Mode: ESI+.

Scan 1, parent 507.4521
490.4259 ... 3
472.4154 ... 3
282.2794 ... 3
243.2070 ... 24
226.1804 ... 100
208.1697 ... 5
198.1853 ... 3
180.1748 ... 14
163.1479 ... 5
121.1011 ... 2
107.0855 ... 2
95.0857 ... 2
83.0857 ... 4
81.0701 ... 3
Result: The ion is C31H59N2O3+. Confidence 0.96. RT = 12.1 min

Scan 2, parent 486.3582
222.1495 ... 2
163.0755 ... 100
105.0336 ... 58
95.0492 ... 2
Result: Ion formula probably C30H48NO4+. Confidence 0.80. RT = 12.0 min

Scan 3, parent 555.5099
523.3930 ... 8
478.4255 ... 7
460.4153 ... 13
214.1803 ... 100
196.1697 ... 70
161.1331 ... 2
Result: Ion C33H67N2O4+; neutral C33H66N2O4, RDBE 2; structure open. RT = 12.1 min

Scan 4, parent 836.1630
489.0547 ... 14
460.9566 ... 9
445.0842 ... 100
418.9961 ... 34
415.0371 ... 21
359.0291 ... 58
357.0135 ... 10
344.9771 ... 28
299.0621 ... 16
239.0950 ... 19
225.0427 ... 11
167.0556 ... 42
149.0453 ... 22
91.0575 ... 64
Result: Unknown. RT = 12.0 min

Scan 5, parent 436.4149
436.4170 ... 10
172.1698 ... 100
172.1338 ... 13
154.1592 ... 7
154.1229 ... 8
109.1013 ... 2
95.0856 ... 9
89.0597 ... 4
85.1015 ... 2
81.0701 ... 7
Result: The ion is C28H54NO2+. Confidence 0.97. RT = 12.0 min

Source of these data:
Source given for the study: environmental samples
Acquired on: Q Exactive
Study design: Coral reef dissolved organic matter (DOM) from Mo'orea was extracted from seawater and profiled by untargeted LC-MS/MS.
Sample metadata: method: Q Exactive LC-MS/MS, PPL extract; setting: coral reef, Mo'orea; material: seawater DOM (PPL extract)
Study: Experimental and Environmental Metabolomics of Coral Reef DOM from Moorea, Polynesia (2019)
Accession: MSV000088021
